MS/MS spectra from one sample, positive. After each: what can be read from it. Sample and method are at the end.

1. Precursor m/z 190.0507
mz:86.0962 int:131
mz:93.0510 int:86
mz:113.0570 int:97
mz:121.0289 int:97 [C7H5O2+ (C3H3NO lost)]
mz:132.0688 int:117
mz:132.1057 int:141
mz:133.1028 int:62
mz:138.9829 int:55
mz:143.1191 int:334
mz:155.0495 int:128
mz:162.0238 int:117
mz:162.0555 int:1000 [C9H8NO2+ (CO lost)]
mz:163.0604 int:93
mz:163.9738 int:93
mz:167.9464 int:62
mz:190.0513 int:65 [C10H8NO3+ precursor]
ID: Likely formula C10H7NO3 ([M+H]+, ion C10H8NO3+). tR 64 s.
Candidates for C10H7NO3 [M+H]+, with the chance of each: Kynurenic acid, O=C(O)c1cc(=O)c2ccccc2[nH]1 30% | 8-hydroxy-2-quinolinecarboxylic acid, O=C(O)c1ccc2cccc(O)c2n1 9% | other 61%

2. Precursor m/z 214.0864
mz:139.0561 int:27
mz:141.0509 int:34
mz:153.0856 int:36
mz:154.0658 int:394 [C11H8N+ (C2H4O2 lost)]
mz:155.0736 int:97
mz:156.0767 int:36
mz:158.0979 int:41
mz:160.0831 int:25
mz:163.0958 int:36
mz:166.0649 int:37
mz:167.0733 int:200 [C12H9N+•]
mz:168.0814 int:1000 [C12H10N+ (CH2O2 lost)]
mz:169.0661 int:39
mz:169.0884 int:165 [C12H11N+•]
mz:172.0730 int:29
mz:176.9827 int:27
mz:196.0789 int:159
mz:214.0862 int:853 [C13H12NO2+ precursor]
ID: Likely formula C13H11NO2 ([M+H]+, ion C13H12NO2+). tR 136 s.
Candidates for C13H11NO2 [M+H]+, with the chance of each: 5-(1H-indol-3-yl)penta-2,4-dienoic acid, O=C(O)C=CC=Cc1c[nH]c2ccccc12 7% | 2-(3H-pyrrolo[1,2-a]indol-3-yl)acetic acid, O=C(O)CC1C=Cn2c1cc1ccccc12 5% | other 88%

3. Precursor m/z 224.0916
mz:105.0242 int:15
mz:122.0602 int:227 [C7H8NO+]
mz:123.0572 int:19
mz:127.9683 int:14
mz:147.0643 int:21
mz:149.0105 int:32
mz:153.0507 int:19
mz:160.0749 int:17
mz:164.0702 int:1000 [C9H10NO2+ (C2H4O2 lost)]
mz:165.0741 int:141
mz:178.0174 int:20
mz:179.0529 int:16
mz:182.0817 int:274 [C9H12NO3+ (C2H2O lost)]
mz:182.9516 int:20
mz:188.0732 int:20
mz:206.0814 int:110 [C11H12NO3+ (H2O lost)]
mz:207.0834 int:19
mz:224.0919 int:210 [C11H14NO4+ precursor]
ID: Likely formula C11H13NO4 ([M+H]+, ion C11H14NO4+). Likely class: Phenylpropanoic acids. tR 145 s.
Candidates for C11H13NO4 [M+H]+, with the chance of each: 3-(3-acetamido-4-hydroxyphenyl)propanoic acid, CC(=O)Nc1cc(CCC(=O)O)ccc1O 26% | other 74%

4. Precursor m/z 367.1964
mz:89.0594 int:1000 [C4H9O2+]
mz:103.0390 int:395 [C4H7O3+]
mz:103.0732 int:110
mz:109.0991 int:116
mz:133.0852 int:532 [C6H13O3+]
mz:137.0730 int:116
mz:147.0675 int:119
mz:162.0791 int:119
mz:177.1065 int:119
mz:184.9893 int:138
mz:185.1402 int:122
mz:191.0860 int:153 [C15H11+]
mz:255.1013 int:150
mz:257.0741 int:107
mz:266.0844 int:128
mz:322.0802 int:98
mz:349.1687 int:104
mz:365.1630 int:147
ID: Composition C16H31O9+; not identified further. tR 149 s.

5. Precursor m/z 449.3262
mz:133.0984 int:121
mz:161.1344 int:135
mz:171.1153 int:103
mz:213.1630 int:192 [C16H21+]
mz:237.1630 int:103 [C18H21+]
mz:253.1920 int:162
mz:329.1967 int:244
mz:371.2640 int:117
mz:376.1933 int:133
mz:395.2951 int:915 [C27H39O2+ (3 H2O lost)]
mz:396.2983 int:162
mz:413.3043 int:1000 [C27H41O3+ (2 H2O lost)]
mz:414.3103 int:363
mz:426.1400 int:185
mz:431.3162 int:357 [C27H43O4+ (H2O lost)]
mz:432.3139 int:124
mz:433.2964 int:111 [C26H41O5+ (CH4 lost)]
mz:447.2650 int:112
ID: Composition C27H45O5+; not identified further. Likely class: Steroids and steroid derivatives. tR 310 s.

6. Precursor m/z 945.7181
mz:187.1503 int:141
mz:189.1639 int:191 [C14H21+]
mz:203.1790 int:511 [C15H23+]
mz:205.1595 int:293 [C14H21O+]
mz:207.1723 int:155
mz:249.1868 int:199
mz:391.3395 int:117
mz:409.3468 int:1000 [C29H45O+]
mz:410.3530 int:189
mz:427.3586 int:331 [C29H47O2+]
mz:428.3575 int:124
mz:437.3410 int:495 [C30H45O2+]
mz:438.3450 int:90
mz:455.3512 int:508 [C30H47O3+]
mz:456.3575 int:173
mz:473.3625 int:440 [C30H49O4+]
mz:474.3687 int:186
mz:942.4825 int:110
ID: Composition C60H97O8+; not identified further. Likely class: Prenol lipids. tR 363 s.

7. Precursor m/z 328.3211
mz:81.0691 int:68 [C6H9+]
mz:85.1014 int:32 [C6H13+]
mz:86.0932 int:162
mz:88.0747 int:51
mz:104.1073 int:754 [C5H14NO+]
mz:105.1093 int:39
mz:113.0276 int:43
mz:123.1167 int:33 [C9H15+]
mz:165.1629 int:37 [C12H21+]
mz:167.0521 int:43
mz:209.1852 int:32
mz:229.0834 int:40
mz:240.1314 int:41
mz:267.1740 int:43
mz:267.2330 int:39
mz:310.3120 int:72
mz:326.3789 int:65
mz:328.3223 int:1000 [C20H42NO2+ precursor]
ID: Composition C20H42NO2+; not identified further. tR 421 s.

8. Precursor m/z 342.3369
mz:86.0964 int:106 [C5H12N+]
mz:87.0894 int:9
mz:95.0857 int:17
mz:97.0675 int:5
mz:104.1073 int:481 [C5H14NO+]
mz:105.1091 int:37
mz:109.1000 int:11
mz:130.0757 int:7
mz:179.1044 int:6
mz:239.2358 int:6
mz:240.2496 int:8
mz:244.1415 int:6
mz:256.2641 int:17
mz:257.2589 int:10
mz:324.3255 int:21 [C21H42NO+ (H2O lost)]
mz:325.3168 int:16
mz:326.3463 int:7
mz:342.3369 int:1000 [C21H44NO2+ precursor]
ID: Likely formula C21H43NO2 ([M+H]+, ion C21H44NO2+). tR 440 s.
Candidates for C21H43NO2 [M+H]+, with the chance of each: N-[(2R)-1-hydroxy-3-methylbutan-2-yl]hexadecanamide, CCCCCCCCCCCCCCCC(=O)NC(CO)C(C)C 30% | other 70%

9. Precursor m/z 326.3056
mz:81.0689 int:47
mz:83.0855 int:87 [C6H11+]
mz:84.0814 int:49 [C5H10N+]
mz:95.0856 int:182 [C7H11+]
mz:99.1168 int:39 [C7H15+]
mz:102.0915 int:903 [C5H12NO+]
mz:106.0712 int:46
mz:114.0141 int:56
mz:153.1277 int:70 [C10H17O+]
mz:200.0144 int:65
mz:225.2218 int:92 [C15H29O+]
mz:239.2367 int:49 [C16H31O+ (C4H9NO lost)]
mz:243.2044 int:61
mz:279.2338 int:126
mz:283.2614 int:46
mz:286.3069 int:44
mz:324.2068 int:203
mz:326.3065 int:1000 [C20H40NO2+ precursor]
ID: Composition C20H40NO2+; not identified further. tR 451 s.

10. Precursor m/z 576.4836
mz:85.1021 int:14
mz:123.1173 int:13
mz:171.1395 int:17
mz:199.1703 int:64 [C12H23O2+]
mz:227.1588 int:14
mz:227.2007 int:1000 [C14H27O2+]
mz:228.2058 int:109
mz:255.2177 int:60
mz:256.2312 int:26
mz:273.2186 int:52
mz:283.2617 int:29
mz:284.2639 int:16
mz:380.3248 int:21
mz:463.3883 int:13
mz:559.4547 int:36
mz:573.4817 int:18
mz:574.4189 int:14
mz:576.4836 int:111 [C32H66NO7+ precursor]
ID: Composition C32H66NO7+; not identified further. Another ion of the same compound would help confirm this. tR 552 s.

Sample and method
Sample origin: Homo sapiens
MS platform: maXis
Study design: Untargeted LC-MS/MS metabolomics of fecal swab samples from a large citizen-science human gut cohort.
Clinical group: unhealthy (not otherwise specified)
Material: feces
Extract: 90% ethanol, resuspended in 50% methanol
Dataset: AmericanGut3K dataset
Repository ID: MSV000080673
